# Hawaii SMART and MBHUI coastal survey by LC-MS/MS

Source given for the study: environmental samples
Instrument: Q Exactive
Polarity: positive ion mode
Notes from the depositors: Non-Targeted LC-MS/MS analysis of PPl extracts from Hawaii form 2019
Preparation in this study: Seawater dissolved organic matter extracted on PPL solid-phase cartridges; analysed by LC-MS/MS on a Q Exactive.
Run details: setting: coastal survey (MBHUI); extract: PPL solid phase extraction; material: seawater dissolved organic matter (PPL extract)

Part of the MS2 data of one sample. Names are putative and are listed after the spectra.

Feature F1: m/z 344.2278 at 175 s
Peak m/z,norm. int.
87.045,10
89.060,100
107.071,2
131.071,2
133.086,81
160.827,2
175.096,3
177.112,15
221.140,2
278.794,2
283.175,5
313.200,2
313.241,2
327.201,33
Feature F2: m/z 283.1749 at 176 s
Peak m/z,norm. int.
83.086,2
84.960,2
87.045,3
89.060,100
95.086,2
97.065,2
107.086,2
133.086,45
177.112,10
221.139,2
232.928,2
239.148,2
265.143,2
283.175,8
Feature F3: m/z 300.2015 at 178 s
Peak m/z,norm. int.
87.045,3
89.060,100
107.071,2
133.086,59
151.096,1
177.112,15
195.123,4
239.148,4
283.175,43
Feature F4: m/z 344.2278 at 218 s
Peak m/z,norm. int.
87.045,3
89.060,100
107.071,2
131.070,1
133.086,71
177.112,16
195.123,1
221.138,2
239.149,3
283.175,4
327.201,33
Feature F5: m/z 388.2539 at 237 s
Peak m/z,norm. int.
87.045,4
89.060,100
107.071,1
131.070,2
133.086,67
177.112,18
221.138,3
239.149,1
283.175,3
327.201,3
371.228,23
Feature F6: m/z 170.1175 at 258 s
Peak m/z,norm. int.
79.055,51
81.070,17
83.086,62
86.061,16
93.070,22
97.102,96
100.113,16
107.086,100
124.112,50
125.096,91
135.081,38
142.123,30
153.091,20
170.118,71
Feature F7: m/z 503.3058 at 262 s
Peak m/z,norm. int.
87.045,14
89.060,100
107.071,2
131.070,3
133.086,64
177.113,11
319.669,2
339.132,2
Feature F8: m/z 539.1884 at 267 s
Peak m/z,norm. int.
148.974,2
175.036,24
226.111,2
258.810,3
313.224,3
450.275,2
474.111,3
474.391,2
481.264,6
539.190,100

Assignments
F1 (344.2278): C14H30O8, seen as [M+NH4]+; assigned to heptaethylene glycol, OCCOCCOCCOCCOCCOCCOCCO. Likely class: Organooxygen compounds.
Chance of each structure for C14H30O8 [M+NH4]+: heptaethylene glycol, OCCOCCOCCOCCOCCOCCOCCO, p=0.96 | something else, p=0.04
F2 (283.1749): Fragments: 133.086 C6H13O3+, 89.060 C4H9O2+. [M+H]+, C12H26O7, OCCOCCOCCOCCOCCOCCO, Hexaethylene glycol [level 2] Co-elutes with F3, which gives this ion as a fragment: possibly formed in the source.
F3 (300.2015): Main product ions: 133.086 C6H13O3+, 89.060 C4H9O2+. C12H26O7, seen as [M+NH4]+; assigned to Hexaethylene glycol, OCCOCCOCCOCCOCCOCCO. Likely class: Organooxygen compounds. Estimated probability 0.95.
Chance of each structure for C12H26O7 [M+NH4]+: Hexaethylene glycol, OCCOCCOCCOCCOCCOCCO, p=0.95 | something else, p=0.05
F4 (344.2278): Fragments: 177.112 C8H17O4+, 133.086 C6H13O3+, 89.060 C4H9O2+. C14H30O8, seen as [M+NH4]+; assigned to heptaethylene glycol, OCCOCCOCCOCCOCCOCCOCCO. Likely class: Organooxygen compounds. Estimated probability 0.96.
Chance of each structure for C14H30O8 [M+NH4]+: heptaethylene glycol, OCCOCCOCCOCCOCCOCCOCCO, p=0.96 | something else, p=0.04
F5 (388.2539): Main product ions: 371.228 C16H35O9+, 177.112 C8H17O4+, 133.086 C6H13O3+, 89.060 C4H9O2+, 87.045 C4H7O2+. C16H34O9, seen as [M+NH4]+; assigned to Octaethylene glycol, OCCOCCOCCOCCOCCOCCOCCOCCO. Estimated probability 0.91.
Chance of each structure for C16H34O9 [M+NH4]+: Octaethylene glycol, OCCOCCOCCOCCOCCOCCOCCOCCO, p=0.91 | something else, p=0.09
F6 (170.1175): Assigned ions: 125.096 C8H13O+, 107.086 C8H11+, 97.102 C7H13+, 83.086 C6H11+. The ion is C9H16NO2+. Estimated probability 1.00.
Chance of each structure for C9H17NO3 [M+H-H2O]+: 9-amino-9-oxononanoic acid, NC(=O)CCCCCCCC(=O)O, p=0.10 | something else, p=0.90
F7 (503.3058): undecaethylene glycol, C22H46O12, [M+H]+, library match (level 2). SMILES OCCOCCOCCOCCOCCOCCOCCOCCOCCOCCOCCO
F8 (539.1884): No annotation.
